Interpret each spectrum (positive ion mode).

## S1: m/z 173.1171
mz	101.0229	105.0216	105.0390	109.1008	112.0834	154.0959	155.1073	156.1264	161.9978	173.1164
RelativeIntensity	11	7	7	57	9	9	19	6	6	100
Likely formula C9H16O3 ([M+H]+, ion C9H17O3+). It comes off at 3.4 min.
Chance of each structure for C9H16O3 [M+H]+: Hexacyclonate, O=C(O)CC1(CO)CCCCC1, p=25%; none of these, p=75%
Peak formulas, by exact mass: 101.0229 C4H5O3+ (loss of C5H12); 109.1008 C8H13+ (loss of CH2O2 + H2O); 155.1073 C9H15O2+ (loss of H2O); 173.1164 precursor

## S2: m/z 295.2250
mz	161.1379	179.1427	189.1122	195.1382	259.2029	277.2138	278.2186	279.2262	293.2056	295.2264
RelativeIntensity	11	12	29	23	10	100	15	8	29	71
Ion formula C18H31O3+; adduct and structure open. Class: Fatty Acyls. It comes off at 6.0 min.
Peak formulas, by exact mass: 179.1427 C12H19O+; 195.1382 C12H19O2+; 259.2029 C18H27O+ (loss of 2 H2O); 277.2138 C18H29O2+ (loss of H2O); 295.2264 precursor

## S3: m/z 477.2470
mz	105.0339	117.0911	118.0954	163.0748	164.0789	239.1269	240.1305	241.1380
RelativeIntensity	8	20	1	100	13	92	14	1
Ion formula C26H37O8+; adduct and structure open. Class: Benzene and substituted derivatives. It comes off at 4.1 min.
Peak formulas, by exact mass: 105.0339 C7H5O+; 117.0911 C6H13O2+; 163.0748 C10H11O2+; 239.1269 C13H19O4+

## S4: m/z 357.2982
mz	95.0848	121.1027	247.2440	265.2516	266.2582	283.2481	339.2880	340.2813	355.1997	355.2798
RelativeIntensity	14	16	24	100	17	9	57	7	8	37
Likely formula C21H40O4 ([M+H]+, ion C21H41O4+). It comes off at 7.4 min.
Peak formulas, by exact mass: 95.0848 C7H11+; 121.1027 C9H13+; 247.2440 C18H31+; 265.2516 C18H33O+ (loss of C3H8O3); 339.2880 C21H39O3+ (loss of H2O)

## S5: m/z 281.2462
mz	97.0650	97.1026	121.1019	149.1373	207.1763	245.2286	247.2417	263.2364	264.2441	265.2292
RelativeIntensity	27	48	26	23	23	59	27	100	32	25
Ion formula C18H33O2+; adduct and structure open. It comes off at 7.4 min.
Chance of each structure for C18H32O2 [M+H]+: 17-ethyl-1-oxacycloheptadec-11-en-2-one, CCC1CCCCC=CCCCCCCCCC(=O)O1, p=6%; 18-methyl-1-oxacyclooctadec-12-en-2-one, CC1CCCCC=CCCCCCCCCCC(=O)O1, p=5%; 14-pentyl-1-oxacyclotetradec-11-en-2-one, CCCCCC1CC=CCCCCCCCCC(=O)O1, p=3%; none of these, p=86%
Peak formulas, by exact mass: 97.0650 C6H9O+; 97.1026 C7H13+; 121.1019 C9H13+; 207.1763 C14H23O+ (loss of C4H10O); 245.2286 C18H29+ (loss of 2 H2O); 263.2364 C18H31O+ (loss of H2O)

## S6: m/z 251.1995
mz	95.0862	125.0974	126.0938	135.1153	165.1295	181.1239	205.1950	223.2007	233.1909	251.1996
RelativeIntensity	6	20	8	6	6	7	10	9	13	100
Ion formula C16H27O2+; adduct and structure open. It comes off at 5.7 min.
Peak formulas, by exact mass: 95.0862 C7H11+; 125.0974 C8H13O+; 135.1153 C10H15+; 181.1239 C11H17O2+ (loss of C5H10); 205.1950 C15H25+ (loss of CH2O2); 233.1909 C16H25O+ (loss of H2O); 251.1996 precursor

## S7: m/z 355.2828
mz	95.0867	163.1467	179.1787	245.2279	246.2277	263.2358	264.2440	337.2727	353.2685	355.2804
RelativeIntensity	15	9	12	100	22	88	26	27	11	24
Ion formula C21H39O4+; adduct and structure open. It comes off at 5.8 min.
Peak formulas, by exact mass: 95.0867 C7H11+; 163.1467 C12H19+; 179.1787 C13H23+; 245.2279 C18H29+; 263.2358 C18H31O+ (loss of C3H8O3); 337.2727 C21H37O3+ (loss of H2O); 355.2804 precursor

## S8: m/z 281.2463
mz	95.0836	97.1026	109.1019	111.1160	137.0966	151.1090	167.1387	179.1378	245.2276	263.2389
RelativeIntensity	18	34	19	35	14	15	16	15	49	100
Ion formula C18H33O2+; adduct and structure open. Class: Fatty Acyls. It comes off at 6.2 min.
Peak formulas, by exact mass: 97.1026 C7H13+; 109.1019 C8H13+; 111.1160 C8H15+; 137.0966 C9H13O+; 245.2276 C18H29+ (loss of 2 H2O); 263.2389 C18H31O+ (loss of H2O)

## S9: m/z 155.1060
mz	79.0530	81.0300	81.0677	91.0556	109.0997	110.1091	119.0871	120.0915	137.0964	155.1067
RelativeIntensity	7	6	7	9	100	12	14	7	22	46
Ion formula C9H15O2+; adduct and structure open. It comes off at 4.3 min.
Peak formulas, by exact mass: 79.0530 C6H7+ (loss of C3H8O2); 91.0556 C7H7+ (loss of C2H8O2); 109.0997 C8H13+ (loss of CH2O2); 119.0871 C9H11+ (loss of 2 H2O); 137.0964 C9H13O+ (loss of H2O); 155.1067 precursor

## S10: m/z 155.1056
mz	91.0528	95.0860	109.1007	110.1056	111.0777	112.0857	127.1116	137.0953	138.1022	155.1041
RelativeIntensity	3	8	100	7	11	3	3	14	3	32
Ion formula C9H15O2+; adduct and structure open. It comes off at 6.3 min.
Peak formulas, by exact mass: 95.0860 C7H11+ (loss of C2H4O2); 109.1007 C8H13+ (loss of CH2O2); 137.0953 C9H13O+ (loss of H2O)

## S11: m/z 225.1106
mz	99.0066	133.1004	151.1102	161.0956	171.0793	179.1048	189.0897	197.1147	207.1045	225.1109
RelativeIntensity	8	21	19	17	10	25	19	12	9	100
Ion formula C12H17O4+; adduct and structure open. It comes off at 3.5 min.
Peak formulas, by exact mass: 99.0066 C4H3O3+; 133.1004 C10H13+ (loss of C2H4O4); 151.1102 C10H15O+ (loss of C2H2O3); 161.0956 C11H13O+ (loss of CH2O2 + H2O); 171.0793 C12H11O+ (loss of 3 H2O); 179.1048 C11H15O2+ (loss of CH2O2); 189.0897 C12H13O2+ (loss of 2 H2O); 225.1109 precursor

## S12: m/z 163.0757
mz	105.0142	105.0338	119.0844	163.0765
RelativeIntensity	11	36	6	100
Ion formula C10H11O2+; adduct and structure open. Possibly formed in the source. It comes off at 4.7 min.
Peak formulas, by exact mass: 105.0338 C7H5O+ (loss of C3H6O); 119.0844 C9H11+ (loss of CO2); 163.0765 precursor

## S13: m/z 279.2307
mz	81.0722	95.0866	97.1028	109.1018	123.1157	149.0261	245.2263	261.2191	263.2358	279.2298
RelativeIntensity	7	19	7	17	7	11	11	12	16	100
Ion formula C18H31O2+; adduct and structure open. It comes off at 6.3 min.
Peak formulas, by exact mass: 95.0866 C7H11+; 97.1028 C7H13+; 109.1018 C8H13+; 123.1157 C9H15+; 261.2191 C18H29O+ (loss of H2O); 279.2298 precursor

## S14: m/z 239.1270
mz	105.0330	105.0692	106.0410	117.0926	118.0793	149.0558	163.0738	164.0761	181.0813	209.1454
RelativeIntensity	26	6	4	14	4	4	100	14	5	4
Likely formula C13H18O4 ([M+H]+, ion C13H19O4+). Class: Benzene and substituted derivatives. It comes off at 4.5 min.
Chance of each structure for C13H18O4 [M+H]+: 1-(2-hydroxypropoxy)propan-2-yl benzoate, CC(O)COCC(C)OC(=O)c1ccccc1, p=30%; 3-(3-hydroxypropoxy)propyl benzoate, O=C(OCCCOCCCO)c1ccccc1, p=12%; 2-(2-hydroxypropoxy)propyl benzoate, CC(O)COC(C)COC(=O)c1ccccc1, p=6%; 1-(1-hydroxypropan-2-yloxy)propan-2-yl benzoate, CC(CO)OCC(C)OC(=O)c1ccccc1, p=6%; 2-(1-hydroxypropan-2-yloxy)propyl benzoate, CC(CO)OC(C)COC(=O)c1ccccc1, p=3%; none of these, p=43%
Peak formulas, by exact mass: 105.0330 C7H5O+; 105.0692 C8H9+; 117.0926 C6H13O2+; 163.0738 C10H11O2+ (loss of C3H8O2)

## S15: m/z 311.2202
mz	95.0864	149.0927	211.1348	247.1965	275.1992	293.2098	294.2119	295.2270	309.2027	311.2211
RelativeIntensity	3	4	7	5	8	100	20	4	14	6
Ion formula C18H31O4+; adduct and structure open. It comes off at 5.7 min.
Peak formulas, by exact mass: 211.1348 C12H19O3+; 275.1992 C18H27O2+ (loss of 2 H2O); 293.2098 C18H29O3+ (loss of H2O); 311.2211 precursor

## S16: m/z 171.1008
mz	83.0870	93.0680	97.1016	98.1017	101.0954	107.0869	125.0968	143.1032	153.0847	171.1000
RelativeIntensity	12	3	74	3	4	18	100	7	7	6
Ion formula C9H15O3+; adduct and structure open. It comes off at 3.1 min.
Peak formulas, by exact mass: 83.0870 C6H11+ (loss of C3H4O3); 97.1016 C7H13+ (loss of C2H2O3); 107.0869 C8H11+ (loss of CH2O2 + H2O); 125.0968 C8H13O+ (loss of CH2O2); 171.1000 precursor

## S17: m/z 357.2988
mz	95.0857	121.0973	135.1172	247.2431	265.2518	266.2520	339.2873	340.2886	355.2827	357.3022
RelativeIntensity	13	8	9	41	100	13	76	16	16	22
Level 3: C21H40O4 | [M+H]+ | MG 18:1 or isomer. Compound class: monoacylglycerol. It comes off at 7.2 min.
Peak formulas, by exact mass: 95.0857 C7H11+; 135.1172 C10H15+; 247.2431 C18H31+; 265.2518 C18H33O+ (loss of C3H8O3); 339.2873 C21H39O3+ (loss of H2O); 357.3022 precursor

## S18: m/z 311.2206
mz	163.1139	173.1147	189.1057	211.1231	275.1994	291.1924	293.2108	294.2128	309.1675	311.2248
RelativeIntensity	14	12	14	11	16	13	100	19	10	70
Ion formula C18H31O4+; adduct and structure open. It comes off at 4.4 min.
Peak formulas, by exact mass: 275.1994 C18H27O2+ (loss of 2 H2O); 293.2108 C18H29O3+ (loss of H2O); 311.2248 precursor

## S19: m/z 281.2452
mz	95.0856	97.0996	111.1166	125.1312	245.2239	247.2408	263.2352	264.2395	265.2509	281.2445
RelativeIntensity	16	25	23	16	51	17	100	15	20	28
Ion formula C18H33O2+; adduct and structure open. Class: Fatty Acyls. It comes off at 7.4 min.
Peak formulas, by exact mass: 95.0856 C7H11+; 97.0996 C7H13+; 111.1166 C8H15+; 125.1312 C9H17+; 245.2239 C18H29+ (loss of 2 H2O); 263.2352 C18H31O+ (loss of H2O); 281.2445 precursor

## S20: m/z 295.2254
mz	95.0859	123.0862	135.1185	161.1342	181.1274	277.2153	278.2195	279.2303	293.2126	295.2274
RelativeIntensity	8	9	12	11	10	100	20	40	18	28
Ion formula C18H31O3+; adduct and structure open. Class: Fatty Acyls. It comes off at 6.2 min.
Peak formulas, by exact mass: 95.0859 C7H11+; 135.1185 C10H15+; 161.1342 C12H17+; 277.2153 C18H29O2+ (loss of H2O); 295.2274 precursor

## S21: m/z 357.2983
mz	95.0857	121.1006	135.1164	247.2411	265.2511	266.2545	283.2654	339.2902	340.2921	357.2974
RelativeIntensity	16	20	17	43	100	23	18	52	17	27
Likely formula C21H40O4 ([M+H]+, ion C21H41O4+). Class: Glycerolipids. It comes off at 7.3 min.
Peak formulas, by exact mass: 95.0857 C7H11+; 121.1006 C9H13+; 135.1164 C10H15+; 247.2411 C18H31+; 265.2511 C18H33O+ (loss of C3H8O3); 283.2654 C18H35O2+ (loss of C3H6O2); 339.2902 C21H39O3+ (loss of H2O); 357.2974 precursor

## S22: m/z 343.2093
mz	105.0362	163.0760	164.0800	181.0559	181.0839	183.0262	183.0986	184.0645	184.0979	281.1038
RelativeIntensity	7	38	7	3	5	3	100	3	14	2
Ion formula C16H32NaO6+; adduct and structure open. It comes off at 1.5 min.
Peak formulas, by exact mass: 163.0760 C10H11O2+; 181.0839 C8H14NaO3+; 183.0986 C8H16NaO3+

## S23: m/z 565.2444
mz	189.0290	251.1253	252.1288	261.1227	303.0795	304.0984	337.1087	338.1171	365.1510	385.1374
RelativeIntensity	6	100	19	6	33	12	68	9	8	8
No annotation. It comes off at 2.4 min.

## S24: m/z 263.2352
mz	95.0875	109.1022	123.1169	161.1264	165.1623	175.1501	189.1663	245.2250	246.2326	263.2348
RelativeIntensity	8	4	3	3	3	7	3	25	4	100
Ion formula C18H31O+; adduct and structure open. It comes off at 6.2 min.
Peak formulas, by exact mass: 109.1022 C8H13+; 123.1169 C9H15+; 165.1623 C12H21+ (loss of C6H10O); 175.1501 C13H19+ (loss of C5H12O); 245.2250 C18H29+ (loss of H2O); 263.2348 precursor

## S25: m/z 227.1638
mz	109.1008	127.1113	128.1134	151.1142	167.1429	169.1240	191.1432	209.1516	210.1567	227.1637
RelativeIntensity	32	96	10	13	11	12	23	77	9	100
Ion formula C13H23O3+; adduct and structure open. It comes off at 3.0 min.
Peak formulas, by exact mass: 109.1008 C8H13+; 127.1113 C8H15O+; 167.1429 C11H19O+ (loss of C2H4O2); 169.1240 C10H17O2+ (loss of C3H6O); 191.1432 C13H19O+ (loss of 2 H2O); 209.1516 C13H21O2+ (loss of H2O); 227.1637 precursor

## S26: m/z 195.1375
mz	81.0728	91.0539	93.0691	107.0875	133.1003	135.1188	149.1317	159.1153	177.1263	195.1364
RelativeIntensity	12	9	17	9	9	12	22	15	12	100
Ion formula C12H19O2+; adduct and structure open. It comes off at 4.1 min.
Peak formulas, by exact mass: 91.0539 C7H7+; 93.0691 C7H9+; 133.1003 C10H13+ (loss of C2H6O2); 149.1317 C11H17+ (loss of CH2O2); 159.1153 C12H15+ (loss of 2 H2O); 177.1263 C12H17O+ (loss of H2O); 195.1364 precursor

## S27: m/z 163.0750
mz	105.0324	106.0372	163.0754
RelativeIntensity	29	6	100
Ion formula C10H11O2+; adduct and structure open. Possibly formed in the source. It comes off at 4.0 min.
Peak formulas, by exact mass: 105.0324 C7H5O+ (loss of C3H6O); 163.0754 precursor

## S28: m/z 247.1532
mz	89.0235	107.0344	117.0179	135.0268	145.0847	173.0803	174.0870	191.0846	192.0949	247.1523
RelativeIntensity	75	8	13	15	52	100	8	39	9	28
Likely formula C12H22O5 ([M+H]+, ion C12H23O5+). It comes off at 4.9 min.
Chance of each structure for C12H22O5 [M+H]+: dibutyl (s)-malate, CCCCOC(=O)CC(O)C(=O)OCCCC, p=21%; butyl 2-(2-butoxy-2-oxoethoxy)acetate, CCCCOC(=O)COCC(=O)OCCCC, p=5%; none of these, p=74%
Peak formulas, by exact mass: 89.0235 C3H5O3+; 107.0344 C3H7O4+; 117.0179 C4H5O4+; 145.0847 C7H13O3+; 173.0803 C8H13O4+ (loss of C4H10O); 247.1523 precursor

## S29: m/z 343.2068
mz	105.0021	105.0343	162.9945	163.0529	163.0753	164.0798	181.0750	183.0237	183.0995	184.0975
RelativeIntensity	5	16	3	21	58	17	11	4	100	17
Ion formula C16H32NaO6+; adduct and structure open. It comes off at 1.5 min.
Peak formulas, by exact mass: 105.0343 C7H5O+; 163.0753 C10H11O2+; 183.0995 C8H16NaO3+

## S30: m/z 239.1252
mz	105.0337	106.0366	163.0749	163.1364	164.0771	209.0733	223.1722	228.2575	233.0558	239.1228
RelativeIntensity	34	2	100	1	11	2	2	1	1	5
Likely formula C13H18O4 ([M+H]+, ion C13H19O4+). Class: Benzene and substituted derivatives. It comes off at 3.9 min.
Chance of each structure for C13H18O4 [M+H]+: 1-(2-hydroxypropoxy)propan-2-yl benzoate, CC(O)COCC(C)OC(=O)c1ccccc1, p=30%; 3-(3-hydroxypropoxy)propyl benzoate, O=C(OCCCOCCCO)c1ccccc1, p=12%; 2-(2-hydroxypropoxy)propyl benzoate, CC(O)COC(C)COC(=O)c1ccccc1, p=6%; 1-(1-hydroxypropan-2-yloxy)propan-2-yl benzoate, CC(CO)OCC(C)OC(=O)c1ccccc1, p=6%; 2-(1-hydroxypropan-2-yloxy)propyl benzoate, CC(CO)OC(C)COC(=O)c1ccccc1, p=3%; none of these, p=43%
Peak formulas, by exact mass: 105.0337 C7H5O+; 163.0749 C10H11O2+ (loss of C3H8O2)

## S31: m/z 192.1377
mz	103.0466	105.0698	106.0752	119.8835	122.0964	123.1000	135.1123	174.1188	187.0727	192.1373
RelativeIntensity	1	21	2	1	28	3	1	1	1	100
Likely formula C12H17NO ([M+H]+, ion C12H18NO+). It comes off at 3.8 min.
Chance of each structure for C12H17NO [M+H]+: N-Phenethylisobutyramide, CC(C)C(=O)NCCc1ccccc1, p=24%; C4 0 N-Acyl 2-phenylethylamine, CCCC(=O)NCCc1ccccc1, p=13%; none of these, p=63%
Peak formulas, by exact mass: 105.0698 C8H9+ (loss of C4H9NO); 122.0964 C8H12N+ (loss of C4H6O); 192.1373 precursor

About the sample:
Organism: Homo sapiens
Instrument: maXis
Extract: 80% methanol
Treatment: decomposition of donor body outdoors
Material: skin swab
Clinical group: deceased
Method: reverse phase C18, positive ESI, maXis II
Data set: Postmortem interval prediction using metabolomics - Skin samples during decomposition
